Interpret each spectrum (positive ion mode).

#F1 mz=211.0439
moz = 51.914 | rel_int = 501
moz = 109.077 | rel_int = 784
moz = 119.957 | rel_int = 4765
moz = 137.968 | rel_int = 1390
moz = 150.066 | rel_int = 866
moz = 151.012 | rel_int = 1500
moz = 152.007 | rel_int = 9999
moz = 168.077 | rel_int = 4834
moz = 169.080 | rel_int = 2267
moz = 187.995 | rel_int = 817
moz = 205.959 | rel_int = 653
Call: Not annotated. Eluted at 440 s.

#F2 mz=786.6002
moz = 86.098 | rel_int = 1130
moz = 126.849 | rel_int = 582
moz = 177.958 | rel_int = 657
moz = 184.074 | rel_int = 9999 | ion = C5H15NO4P+
moz = 280.693 | rel_int = 661
Call: Lipid: PC 36:2 (C44H84NO8P, [M+H]+). Eluted at 550 s.

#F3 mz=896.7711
moz = 55.055 | rel_int = 1776 | ion = C4H7+
moz = 57.071 | rel_int = 748 | ion = C4H9+
moz = 67.055 | rel_int = 7797 | ion = C5H7+
moz = 69.071 | rel_int = 2671 | ion = C5H9+
moz = 71.086 | rel_int = 533 | ion = C5H11+
moz = 79.055 | rel_int = 2326 | ion = C6H7+
moz = 81.071 | rel_int = 9999 | ion = C6H9+
moz = 83.086 | rel_int = 2217 | ion = C6H11+
moz = 91.055 | rel_int = 1575 | ion = C7H7+
moz = 93.070 | rel_int = 3296 | ion = C7H9+
moz = 95.086 | rel_int = 8900 | ion = C7H11+
moz = 97.102 | rel_int = 1461 | ion = C7H13+
moz = 105.071 | rel_int = 1188 | ion = C8H9+
moz = 107.086 | rel_int = 2531 | ion = C8H11+
moz = 109.102 | rel_int = 4148 | ion = C8H13+
moz = 111.081 | rel_int = 402 | ion = C7H11O+
moz = 119.086 | rel_int = 1014 | ion = C9H11+
moz = 121.101 | rel_int = 2690 | ion = C9H13+
moz = 123.117 | rel_int = 2261 | ion = C9H15+
moz = 133.101 | rel_int = 1415 | ion = C10H13+
moz = 135.117 | rel_int = 1938 | ion = C10H15+
moz = 137.133 | rel_int = 1079 | ion = C10H17+
moz = 145.101 | rel_int = 416 | ion = C11H13+
moz = 147.117 | rel_int = 1165 | ion = C11H15+
moz = 149.133 | rel_int = 1009 | ion = C11H17+
moz = 161.133 | rel_int = 1383 | ion = C12H17+
moz = 163.149 | rel_int = 674 | ion = C12H19+
moz = 175.149 | rel_int = 850 | ion = C13H19+
moz = 177.163 | rel_int = 456
moz = 245.227 | rel_int = 472 | ion = C18H29+
moz = 261.222 | rel_int = 985 | ion = C18H29O+
moz = 263.237 | rel_int = 1693 | ion = C18H31O+
moz = 337.275 | rel_int = 917 | ion = C21H37O3+
moz = 597.488 | rel_int = 1015 | ion = C39H65O4+
moz = 599.504 | rel_int = 6904 | ion = C39H67O4+
moz = 601.519 | rel_int = 1098 | ion = C39H69O4+
Call: [M+NH4]+ of TG 54:6, C57H98O6 (rule-based lipid annotation). Eluted at 471 s.

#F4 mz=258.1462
moz = 59.061 | rel_int = 790 | ion = C2H7N2+
moz = 60.056 | rel_int = 608
moz = 64.011 | rel_int = 568
moz = 97.076 | rel_int = 1013 | ion = C5H9N2+
moz = 102.870 | rel_int = 551
moz = 109.076 | rel_int = 1116 | ion = C6H9N2+
moz = 110.072 | rel_int = 2961 | ion = C5H8N3+
moz = 111.079 | rel_int = 927
moz = 111.092 | rel_int = 780 | ion = C6H11N2+
moz = 112.088 | rel_int = 575 | ion = C5H10N3+
moz = 134.071 | rel_int = 562 | ion = C7H8N3+
moz = 136.087 | rel_int = 566 | ion = C7H10N3+
moz = 148.088 | rel_int = 938 | ion = C8H10N3+
moz = 149.082 | rel_int = 1252 | ion = C7H9N4+
moz = 150.077 | rel_int = 710 | ion = C6H8N5+
moz = 151.098 | rel_int = 874 | ion = C7H11N4+
moz = 156.055 | rel_int = 487 | ion = C9H6N3+
moz = 174.103 | rel_int = 945 | ion = C10H12N3+
moz = 175.098 | rel_int = 2445 | ion = C9H11N4+
moz = 176.093 | rel_int = 1033 | ion = C8H10N5+
moz = 199.099 | rel_int = 739 | ion = C11H11N4+
moz = 216.125 | rel_int = 2160 | ion = C11H14N5+
moz = 217.120 | rel_int = 1277 | ion = C10H13N6+
moz = 218.129 | rel_int = 594
moz = 220.137 | rel_int = 486
moz = 228.812 | rel_int = 570
moz = 241.120 | rel_int = 1483 | ion = C12H13N6+
moz = 258.146 | rel_int = 9999 | ion = C12H16N7+ precursor
Call: The ion is C12H16N7+. This ion alone may not settle the call. Estimated probability 0.98. Eluted at 615 s.

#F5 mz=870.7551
moz = 55.055 | rel_int = 1338 | ion = C4H7+
moz = 57.071 | rel_int = 3435 | ion = C4H9+
moz = 67.055 | rel_int = 6244 | ion = C5H7+
moz = 69.071 | rel_int = 2074 | ion = C5H9+
moz = 71.086 | rel_int = 2981 | ion = C5H11+
moz = 79.055 | rel_int = 2739 | ion = C6H7+
moz = 81.071 | rel_int = 9999 | ion = C6H9+
moz = 83.086 | rel_int = 1737 | ion = C6H11+
moz = 85.102 | rel_int = 1920 | ion = C6H13+
moz = 91.055 | rel_int = 1599 | ion = C7H7+
moz = 93.070 | rel_int = 4370 | ion = C7H9+
moz = 95.086 | rel_int = 8764 | ion = C7H11+
moz = 97.102 | rel_int = 1247 | ion = C7H13+
moz = 105.070 | rel_int = 1255 | ion = C8H9+
moz = 107.086 | rel_int = 2715 | ion = C8H11+
moz = 109.102 | rel_int = 4265 | ion = C8H13+
moz = 119.086 | rel_int = 1301 | ion = C9H11+
moz = 121.102 | rel_int = 4055 | ion = C9H13+
moz = 123.117 | rel_int = 1835 | ion = C9H15+
moz = 131.086 | rel_int = 810 | ion = C10H11+
moz = 133.101 | rel_int = 1636 | ion = C10H13+
moz = 135.116 | rel_int = 2038 | ion = C10H15+
moz = 147.117 | rel_int = 1278 | ion = C11H15+
moz = 149.133 | rel_int = 1294 | ion = C11H17+
moz = 161.133 | rel_int = 1238 | ion = C12H17+
moz = 163.148 | rel_int = 1197 | ion = C12H19+
moz = 173.133 | rel_int = 867 | ion = C13H17+
moz = 175.148 | rel_int = 1136 | ion = C13H19+
moz = 261.221 | rel_int = 3227
moz = 263.237 | rel_int = 692 | ion = C18H31O+
moz = 313.274 | rel_int = 1116 | ion = C19H37O3+
moz = 317.249 | rel_int = 916 | ion = C21H33O2+
moz = 337.275 | rel_int = 710 | ion = C21H37O3+
moz = 573.489 | rel_int = 3872 | ion = C37H65O4+
moz = 575.504 | rel_int = 6005 | ion = C37H67O4+
moz = 597.487 | rel_int = 4150 | ion = C39H65O4+
Call: Lipid: TG 52:5 (C55H96O6, [M+NH4]+). Eluted at 477 s.

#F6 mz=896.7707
moz = 55.055 | rel_int = 1743 | ion = C4H7+
moz = 57.071 | rel_int = 1294 | ion = C4H9+
moz = 67.055 | rel_int = 7358 | ion = C5H7+
moz = 69.071 | rel_int = 4416 | ion = C5H9+
moz = 79.055 | rel_int = 3510 | ion = C6H7+
moz = 81.070 | rel_int = 9999 | ion = C6H9+
moz = 83.086 | rel_int = 3012 | ion = C6H11+
moz = 91.055 | rel_int = 1306 | ion = C7H7+
moz = 93.070 | rel_int = 6225 | ion = C7H9+
moz = 95.086 | rel_int = 9164 | ion = C7H11+
moz = 97.102 | rel_int = 1930 | ion = C7H13+
moz = 105.070 | rel_int = 1401 | ion = C8H9+
moz = 107.086 | rel_int = 3459 | ion = C8H11+
moz = 109.102 | rel_int = 4702 | ion = C8H13+
moz = 119.086 | rel_int = 2148 | ion = C9H11+
moz = 121.101 | rel_int = 4570 | ion = C9H13+
moz = 123.117 | rel_int = 2068 | ion = C9H15+
moz = 133.101 | rel_int = 1516 | ion = C10H13+
moz = 135.117 | rel_int = 2619 | ion = C10H15+
moz = 137.133 | rel_int = 758 | ion = C10H17+
moz = 145.101 | rel_int = 633 | ion = C11H13+
moz = 147.117 | rel_int = 1185 | ion = C11H15+
moz = 149.133 | rel_int = 2489 | ion = C11H17+
moz = 161.133 | rel_int = 1283 | ion = C12H17+
moz = 163.148 | rel_int = 1100 | ion = C12H19+
moz = 173.132 | rel_int = 659 | ion = C13H17+
moz = 175.148 | rel_int = 677 | ion = C13H19+
moz = 243.211 | rel_int = 669 | ion = C18H27+
moz = 245.227 | rel_int = 573 | ion = C18H29+
moz = 261.222 | rel_int = 1548 | ion = C18H29O+
moz = 263.238 | rel_int = 1291 | ion = C18H31O+
moz = 265.253 | rel_int = 864 | ion = C18H33O+
moz = 339.290 | rel_int = 746 | ion = C21H39O3+
moz = 597.489 | rel_int = 2690 | ion = C39H65O4+
moz = 599.503 | rel_int = 3125 | ion = C39H67O4+
moz = 601.518 | rel_int = 3979 | ion = C39H69O4+
Call: Lipid: TG 54:6 (C57H98O6, [M+NH4]+). Only the total of carbons and double bonds is known. Eluted at 502 s.

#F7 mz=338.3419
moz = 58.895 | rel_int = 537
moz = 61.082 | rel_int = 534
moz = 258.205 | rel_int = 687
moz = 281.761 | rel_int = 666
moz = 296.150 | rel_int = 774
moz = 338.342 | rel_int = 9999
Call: Unassigned. Eluted at 462 s.

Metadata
Organism listed for the study: Homo sapiens
Acquired on: Q Exactive
This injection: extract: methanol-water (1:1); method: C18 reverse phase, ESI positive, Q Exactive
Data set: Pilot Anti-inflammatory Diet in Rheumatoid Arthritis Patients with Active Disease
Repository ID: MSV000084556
